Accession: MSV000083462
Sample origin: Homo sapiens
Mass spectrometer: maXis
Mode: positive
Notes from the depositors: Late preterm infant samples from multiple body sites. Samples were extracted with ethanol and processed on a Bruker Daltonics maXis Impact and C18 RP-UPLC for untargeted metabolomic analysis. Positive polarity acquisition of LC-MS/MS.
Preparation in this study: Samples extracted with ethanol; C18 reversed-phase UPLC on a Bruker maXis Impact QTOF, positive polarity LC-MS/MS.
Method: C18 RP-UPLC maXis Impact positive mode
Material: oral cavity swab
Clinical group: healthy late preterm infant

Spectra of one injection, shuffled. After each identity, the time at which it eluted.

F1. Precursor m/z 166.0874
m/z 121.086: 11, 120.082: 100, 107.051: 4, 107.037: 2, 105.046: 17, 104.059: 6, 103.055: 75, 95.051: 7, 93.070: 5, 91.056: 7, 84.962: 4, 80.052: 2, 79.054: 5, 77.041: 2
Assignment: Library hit: Phenylalanine; C9H11NO2; [M+H]+; NC(Cc1ccccc1)C(=O)O. Elutes at 0.5 min.
Peaks: 79.054 C6H7+ loss of C3H5NO2; 91.056 C7H7+ benzyl/tropylium; 93.070 C7H9+ loss of C2H3NO2; 95.051 C6H7O+ loss of C3H5NO; 103.055 C8H7+ loss of CH5NO2; 120.082 C8H10N+ phenylalanine immonium

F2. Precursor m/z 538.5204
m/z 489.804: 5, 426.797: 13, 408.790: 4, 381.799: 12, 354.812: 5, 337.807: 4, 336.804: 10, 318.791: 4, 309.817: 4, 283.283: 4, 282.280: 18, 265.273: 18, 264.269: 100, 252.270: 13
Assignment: ceramide; Cer 18:1;O2/16:0; C34H67NO3; [M+H]+. Double-bond positions are not determined. Elutes at 10.9 min.
Peaks: 252.270 C17H34N+; 264.269 C18H34N+; 282.280 C18H36NO+

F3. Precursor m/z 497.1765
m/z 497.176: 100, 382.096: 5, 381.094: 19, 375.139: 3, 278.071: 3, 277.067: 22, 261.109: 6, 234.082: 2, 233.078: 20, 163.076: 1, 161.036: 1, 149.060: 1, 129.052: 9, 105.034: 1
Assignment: Likely formula C25H30O9 ([M+Na]+, ion C25H30NaO9+). Class: Benzene and substituted derivatives. Elutes at 5.7 min.
Peaks: 105.034 C7H5O+; 129.052 C4H10NaO3+; 149.060 C9H9O2+; 163.076 C10H11O2+; 233.078 C11H14NaO4+; 261.109 C13H18NaO4+; 277.067 C12H14NaO6+; 375.139 C18H24NaO7+; 381.094 C19H18NaO7+; 497.176 C25H30NaO9+ (precursor)

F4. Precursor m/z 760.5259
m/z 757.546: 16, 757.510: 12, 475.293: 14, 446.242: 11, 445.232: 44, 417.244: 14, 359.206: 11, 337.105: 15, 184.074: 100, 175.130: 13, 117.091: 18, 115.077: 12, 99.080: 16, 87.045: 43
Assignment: Level 3: PC O-36:8 | C44H74NO7P | [M+H]+. Sum composition; the individual chains are not resolved. Elutes at 9.8 min.
Peaks: 87.045 C4H7O2+; 99.080 C6H11O+; 115.077 C6H11O2+; 117.091 C6H13O2+; 184.074 C5H15NO4P+; 445.232 C22H38O7P+

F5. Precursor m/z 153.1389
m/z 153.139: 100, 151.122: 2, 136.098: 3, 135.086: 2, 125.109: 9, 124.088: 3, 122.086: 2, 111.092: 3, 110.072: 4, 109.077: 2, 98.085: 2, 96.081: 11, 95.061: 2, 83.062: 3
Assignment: Composition C9H17N2+; not identified further. Class: Azepanes. Elutes at 12.2 min.
Peaks: 83.062 C4H7N2+ loss of C5H10; 95.061 C5H7N2+ loss of C4H10; 96.081 C6H10N+ loss of C3H7N; 109.077 C6H9N2+ loss of C3H8; 111.092 C6H11N2+ loss of C3H6; 125.109 C7H13N2+ loss of C2H4; 153.139 C9H17N2+ (precursor)

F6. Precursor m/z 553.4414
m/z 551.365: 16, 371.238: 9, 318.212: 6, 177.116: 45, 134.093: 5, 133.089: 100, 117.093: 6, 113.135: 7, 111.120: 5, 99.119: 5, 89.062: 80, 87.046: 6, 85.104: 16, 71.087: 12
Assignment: Composition C28H61N2O8+; not identified further. Another ion of the same compound would help confirm this. Elutes at 7.3 min.
Peaks: 71.087 C5H11+; 87.046 C4H7O2+; 371.238 C15H35N2O8+

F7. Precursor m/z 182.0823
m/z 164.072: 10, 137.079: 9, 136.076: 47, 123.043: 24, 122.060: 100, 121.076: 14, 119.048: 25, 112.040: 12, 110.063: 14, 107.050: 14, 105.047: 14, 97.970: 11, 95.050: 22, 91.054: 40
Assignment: Composition C9H12NO3+; not identified further. Elutes at 0.4 min.
Peaks: 91.054 C7H7+ loss of C2H5NO3; 95.050 C6H7O+ loss of C3H5NO2; 107.050 C7H7O+ loss of C2H5NO2; 112.040 C5H6NO2+ loss of C4H6O; 119.048 C8H7O+ loss of CH5NO2; 122.060 C7H8NO+ loss of C2H4O2; 123.043 C7H7O2+ loss of C2H5NO; 136.076 C8H10NO+ loss of CH2O2; 164.072 C9H10NO2+ loss of H2O

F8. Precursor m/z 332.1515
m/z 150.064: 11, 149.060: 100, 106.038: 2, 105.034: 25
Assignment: Diethylene glycol dibenzoate, O=C(OCCOCCOC(=O)c1ccccc1)c1ccccc1; C18H18O5, [M+NH4]+. No standard was run. Elutes at 0.4 min.
Peaks: 105.034 C7H5O+ benzoyl; 149.060 C9H9O2+
Candidates for C18H18O5 [M+NH4]+, with the chance of each: Diethylene glycol dibenzoate, O=C(OCCOCCOC(=O)c1ccccc1)c1ccccc1, p=0.97; something else, p=0.03

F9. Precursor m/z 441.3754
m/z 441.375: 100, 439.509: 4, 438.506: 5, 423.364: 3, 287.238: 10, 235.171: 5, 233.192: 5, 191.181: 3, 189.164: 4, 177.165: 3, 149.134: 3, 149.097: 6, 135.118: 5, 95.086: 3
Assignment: Formula C30H48O2, ion [M+H]+. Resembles 11-oxo-alpha-amyrin (CC1CCC2(C)CCC3(C)C(=CC(=O)C4C5(C)CCC(O)C(C)(C)C5CCC43C)C2C1C) but not peak for peak; possibly an isomer. Elutes at 9.0 min.
Peaks: 95.086 C7H11+; 135.118 C10H15+; 149.097 C10H13O+; 149.134 C11H17+; 177.165 C13H21+; 189.164 C14H21+; 191.181 C14H23+; 233.192 C16H25O+; 235.171 C15H23O2+; 287.238 C20H31O+; 423.364 C30H47O+ loss of H2O; 441.375 C30H49O2+ (precursor)

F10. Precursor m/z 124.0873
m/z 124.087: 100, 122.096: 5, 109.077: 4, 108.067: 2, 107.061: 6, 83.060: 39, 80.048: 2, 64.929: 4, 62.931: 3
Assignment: Composition C6H10N3+; not identified further. Class: Diazines. Elutes at 12.2 min.
Peaks: 80.048 C5H6N+ loss of CH4N2; 83.060 C4H7N2+ loss of C2H3N; 107.061 C6H7N2+ loss of NH3; 124.087 C6H10N3+ (precursor)

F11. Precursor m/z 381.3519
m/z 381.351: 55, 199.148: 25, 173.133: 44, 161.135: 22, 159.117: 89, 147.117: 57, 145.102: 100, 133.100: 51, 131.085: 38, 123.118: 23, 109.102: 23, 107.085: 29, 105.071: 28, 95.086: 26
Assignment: Composition C28H45+; not identified further. Elutes at 9.0 min.
Peaks: 95.086 C7H11+; 105.071 C8H9+; 107.085 C8H11+; 109.102 C8H13+; 123.118 C9H15+; 131.085 C10H11+; 133.100 C10H13+; 145.102 C11H13+; 147.117 C11H15+; 159.117 C12H15+; 161.135 C12H17+; 173.133 C13H17+; 199.148 C15H19+; 381.351 C28H45+ (precursor)

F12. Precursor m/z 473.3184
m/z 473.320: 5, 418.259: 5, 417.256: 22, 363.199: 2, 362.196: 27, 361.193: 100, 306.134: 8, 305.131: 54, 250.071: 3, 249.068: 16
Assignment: Likely formula C29H45O3P ([M+H]+, ion C29H46O3P+). Elutes at 9.3 min.
Peaks: 305.131 C17H22O3P+; 361.193 C21H30O3P+; 417.256 C25H38O3P+ loss of C4H8; 473.320 C29H46O3P+ (precursor)
Candidates for C29H45O3P [M+H]+, with the chance of each: CC(C)(C)c1ccc(OP(C)(=O)Oc2ccc(C(C)(C)C)cc2C(C)(C)C)c(C(C)(C)C)c1, p=0.25; bis(2,4-ditert-butylphenyl) methyl phosphite, COP(Oc1ccc(C(C)(C)C)cc1C(C)(C)C)Oc1ccc(C(C)(C)C)cc1C(C)(C)C, p=0.14; Cc1cc(C(C)(C)C)c(OP(O)Oc2ccc(C(C)(C)C)cc2C(C)(C)C)c(C(C)(C)C)c1, p=0.11; something else, p=0.50

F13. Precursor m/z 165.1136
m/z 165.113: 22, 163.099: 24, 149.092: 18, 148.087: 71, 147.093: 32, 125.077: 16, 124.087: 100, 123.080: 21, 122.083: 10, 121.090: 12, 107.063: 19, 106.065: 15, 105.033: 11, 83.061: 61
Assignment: Ion formula probably C8H13N4+. Elutes at 12.2 min.
Peaks: 83.061 C4H7N2+ loss of C4H6N2; 106.065 C7H8N+ loss of CH5N3; 124.087 C6H10N3+ loss of C2H3N; 148.087 C8H10N3+ loss of NH3; 165.113 C8H13N4+ (precursor)
